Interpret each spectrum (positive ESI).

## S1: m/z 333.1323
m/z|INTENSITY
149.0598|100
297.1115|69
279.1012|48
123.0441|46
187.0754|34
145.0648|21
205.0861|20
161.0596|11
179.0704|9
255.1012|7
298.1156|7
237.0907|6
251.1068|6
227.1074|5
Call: The ion is C18H21O6+. Confidence 1.00. tR 2.7 min.
Fragment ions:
- 123.0441 C7H7O2+
- 145.0648 C10H9O+
- 149.0598 C9H9O2+
- 161.0596 C10H9O2+
- 179.0704 C10H11O3+
- 187.0754 C12H11O2+
- 205.0861 C12H13O3+
- 227.1074 C15H15O2+
- 237.0907 C16H13O2+ (C2H8O4 lost)
- 251.1068 C17H15O2+ (CH6O4 lost)
- 255.1012 C16H15O3+ (C2H6O3 lost)
- 279.1012 C18H15O3+ (3 H2O lost)
- 297.1115 C18H17O4+ (2 H2O lost)

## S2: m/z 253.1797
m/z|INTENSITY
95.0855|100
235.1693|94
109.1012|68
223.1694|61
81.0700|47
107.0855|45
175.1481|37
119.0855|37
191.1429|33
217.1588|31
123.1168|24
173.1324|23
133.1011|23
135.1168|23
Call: Ion C15H25O3+, likely [M+H]+ of C15H24O3; structure open. Confidence 0.88. tR 2.6 min.
Fragment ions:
- 81.0700 C6H9+
- 95.0855 C7H11+
- 107.0855 C8H11+
- 109.1012 C8H13+
- 119.0855 C9H11+
- 123.1168 C9H15+
- 133.1011 C10H13+
- 135.1168 C10H15+
- 173.1324 C13H17+ (C2H8O3 lost)
- 175.1481 C13H19+ (C2H6O3 lost)
- 191.1429 C13H19O+ (C2H6O2 lost)
- 217.1588 C15H21O+ (2 H2O lost)
- 223.1694 C14H23O2+ (CH2O lost)
- 235.1693 C15H23O2+ (H2O lost)

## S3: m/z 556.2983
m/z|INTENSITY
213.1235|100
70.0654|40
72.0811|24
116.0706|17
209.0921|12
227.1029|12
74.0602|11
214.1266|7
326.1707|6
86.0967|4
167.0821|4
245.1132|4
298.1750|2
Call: Ion C25H42N5O9+, likely [M+H]+ of C25H41N5O9; structure open. Likely class: Polypeptides. Confidence 0.99. tR 2.7 min.
Structure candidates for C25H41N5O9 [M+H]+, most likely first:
- CC(=O)NC(C(=O)NC(C(=O)NC(C(=O)N1CCCC1C(=O)N1CCCC1C(=O)O)C(C)C)C(C)O)C(C)O (in silico) 0.20
- something else 0.80
Fragment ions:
- 70.0654 C4H8N+
- 72.0811 C4H10N+
- 74.0602 C3H8NO+
- 116.0706 C5H10NO2+
- 209.0921 C10H13N2O3+
- 213.1235 C10H17N2O3+
- 227.1029 C10H15N2O4+
- 326.1707 C15H24N3O5+

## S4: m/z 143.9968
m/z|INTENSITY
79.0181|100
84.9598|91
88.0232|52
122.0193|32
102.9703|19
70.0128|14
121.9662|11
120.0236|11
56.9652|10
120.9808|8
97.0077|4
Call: No confident match or formula. tR 2.6 min.

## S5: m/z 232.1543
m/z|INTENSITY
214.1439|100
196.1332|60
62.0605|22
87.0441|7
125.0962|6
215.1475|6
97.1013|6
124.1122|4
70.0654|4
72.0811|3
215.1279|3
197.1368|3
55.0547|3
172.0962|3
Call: The ion is C11H22NO4+. Confidence 1.00. tR 2.6 min.
Fragment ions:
- 62.0605 C2H8NO+
- 87.0441 C4H7O2+
- 97.1013 C7H13+
- 124.1122 C8H14N+
- 125.0962 C8H13O+
- 196.1332 C11H18NO2+ (2 H2O lost)
- 214.1439 C11H20NO3+ (H2O lost)

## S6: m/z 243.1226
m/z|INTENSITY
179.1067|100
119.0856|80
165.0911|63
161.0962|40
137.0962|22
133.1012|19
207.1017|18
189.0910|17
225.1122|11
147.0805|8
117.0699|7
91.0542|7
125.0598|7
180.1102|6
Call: The ion is C12H19O5+. Confidence 1.00. tR 2.7 min.
Fragment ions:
- 91.0542 C7H7+
- 117.0699 C9H9+
- 119.0856 C9H11+
- 125.0598 C7H9O2+
- 133.1012 C10H13+
- 137.0962 C9H13O+
- 147.0805 C10H11O+ (C2H8O4 lost)
- 161.0962 C11H13O+ (CH6O4 lost)
- 165.0911 C10H13O2+ (C2H6O3 lost)
- 179.1067 C11H15O2+ (CH2O2 + H2O lost)
- 189.0910 C12H13O2+ (3 H2O lost)
- 207.1017 C12H15O3+ (2 H2O lost)
- 225.1122 C12H17O4+ (H2O lost)

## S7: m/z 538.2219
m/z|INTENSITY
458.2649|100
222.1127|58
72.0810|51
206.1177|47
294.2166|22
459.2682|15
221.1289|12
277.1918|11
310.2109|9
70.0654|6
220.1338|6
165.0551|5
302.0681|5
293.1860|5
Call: Ion C25H36N3O8S+, likely [M+H]+ of C25H35N3O8S; structure open. Confidence 0.94. tR 2.6 min.
Fragment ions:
- 70.0654 C4H8N+
- 72.0810 C4H10N+
- 165.0551 C9H9O3+
- 206.1177 C12H16NO2+
- 220.1338 C13H18NO2+
- 221.1289 C12H17N2O2+
- 222.1127 C12H16NO3+
- 277.1918 C16H25N2O2+
- 293.1860 C16H25N2O3+
- 294.2166 C16H28N3O2+
- 302.0681 C12H16NO6S+
- 458.2649 C25H36N3O5+ (SO3 lost)

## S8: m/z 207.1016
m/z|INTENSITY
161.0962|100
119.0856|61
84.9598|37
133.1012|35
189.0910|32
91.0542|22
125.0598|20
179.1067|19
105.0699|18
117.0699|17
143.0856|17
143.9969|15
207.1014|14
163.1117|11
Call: The ion is C12H15O3+. Confidence 1.00. tR 2.7 min.
Structure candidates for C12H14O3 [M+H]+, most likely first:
- 4-methyl-2-oxatricyclo[6.3.1.04,12]dodec-7-ene-3,9-dione, CC12CCC=C3C(=O)CCC(OC1=O)C32 0.08
- 3a,4,5,6,9,10-hexahydro-1H-benzo[d][1]benzofuran-2,8-dione, O=C1C=C2CCCC3OC(=O)CC23CC1 0.08
- CC12CCC(=O)C1C1(C=CC(=O)O1)CC2 0.06
- something else 0.78
Fragment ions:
- 91.0542 C7H7+
- 105.0699 C8H9+
- 117.0699 C9H9+ (C3H6O3 lost)
- 119.0856 C9H11+ (C3H4O3 lost)
- 125.0598 C7H9O2+ (C5H6O lost)
- 133.1012 C10H13+ (C2H2O3 lost)
- 143.0856 C11H11+ (CH2O2 + H2O lost)
- 161.0962 C11H13O+ (CH2O2 lost)
- 163.1117 C11H15O+ (CO2 lost)
- 179.1067 C11H15O2+ (CO lost)
- 189.0910 C12H13O2+ (H2O lost)
- 207.1014 C12H15O3+ precursor

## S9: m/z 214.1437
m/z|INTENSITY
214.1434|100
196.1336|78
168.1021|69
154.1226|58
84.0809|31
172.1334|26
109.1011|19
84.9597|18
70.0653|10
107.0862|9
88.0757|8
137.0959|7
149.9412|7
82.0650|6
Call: The ion is C11H20NO3+. Confidence 1.00. tR 2.6 min.
Fragment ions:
- 70.0653 C4H8N+
- 82.0650 C5H8N+
- 84.0809 C5H10N+
- 88.0757 C4H10NO+
- 107.0862 C8H11+
- 109.1011 C8H13+
- 137.0959 C9H13O+ (C2H7NO2 lost)
- 154.1226 C9H16NO+ (C2H4O2 lost)
- 168.1021 C9H14NO2+ (C2H6O lost)
- 172.1334 C9H18NO2+ (C2H2O lost)
- 196.1336 C11H18NO2+ (H2O lost)
- 214.1434 C11H20NO3+ precursor

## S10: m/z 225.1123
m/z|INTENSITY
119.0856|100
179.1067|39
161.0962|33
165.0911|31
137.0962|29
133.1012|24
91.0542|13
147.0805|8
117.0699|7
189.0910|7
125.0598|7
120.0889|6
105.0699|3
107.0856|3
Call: The ion is C12H17O4+. Confidence 1.00. tR 2.7 min.
Fragment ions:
- 91.0542 C7H7+
- 117.0699 C9H9+
- 119.0856 C9H11+
- 125.0598 C7H9O2+
- 133.1012 C10H13+ (C2H4O4 lost)
- 137.0962 C9H13O+ (C3H4O3 lost)
- 147.0805 C10H11O+ (C2H6O3 lost)
- 161.0962 C11H13O+ (CH2O2 + H2O lost)
- 165.0911 C10H13O2+ (C2H4O2 lost)
- 179.1067 C11H15O2+ (CH2O2 lost)
- 189.0910 C12H13O2+ (2 H2O lost)

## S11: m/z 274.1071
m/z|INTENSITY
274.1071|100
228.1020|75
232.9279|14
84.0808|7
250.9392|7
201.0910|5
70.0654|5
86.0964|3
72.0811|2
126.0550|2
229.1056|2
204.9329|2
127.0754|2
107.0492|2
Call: C15H16NO4+ fits the precursor and fragments; [M+H]+ of C15H15NO4. Structure not assigned. tR 2.6 min.
Fragment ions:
- 70.0654 C4H8N+
- 84.0808 C5H10N+
- 201.0910 C13H13O2+ (C2H3NO2 lost)
- 228.1020 C14H14NO2+ (CH2O2 lost)
- 274.1071 C15H16NO4+ precursor

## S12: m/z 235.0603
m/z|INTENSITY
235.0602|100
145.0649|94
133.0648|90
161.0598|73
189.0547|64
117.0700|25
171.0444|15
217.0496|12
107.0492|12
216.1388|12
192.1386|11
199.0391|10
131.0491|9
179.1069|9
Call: Ion C12H11O5+, likely [M+H]+ of C12H10O5; structure open. Confidence 0.92. tR 2.7 min.
Fragment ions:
- 107.0492 C7H7O+
- 117.0700 C9H9+
- 131.0491 C9H7O+
- 133.0648 C9H9O+
- 145.0649 C10H9O+ (C2H2O4 lost)
- 161.0598 C10H9O2+ (C2H2O3 lost)
- 171.0444 C11H7O2+ (CH2O2 + H2O lost)
- 189.0547 C11H9O3+ (CH2O2 lost)
- 199.0391 C12H7O3+ (2 H2O lost)
- 217.0496 C12H9O4+ (H2O lost)
- 235.0602 C12H11O5+ precursor

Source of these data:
Organism or sample type: Mus musculus
MS platform: Q Exactive
Study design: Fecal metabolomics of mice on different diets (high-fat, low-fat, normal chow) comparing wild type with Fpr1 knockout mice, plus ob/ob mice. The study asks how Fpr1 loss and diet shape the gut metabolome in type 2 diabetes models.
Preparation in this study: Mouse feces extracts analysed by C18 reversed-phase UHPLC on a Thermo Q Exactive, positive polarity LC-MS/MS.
Sample: genotype: wild type; medium: normal chow diet; material: feces
Title: SEED - Fpr1
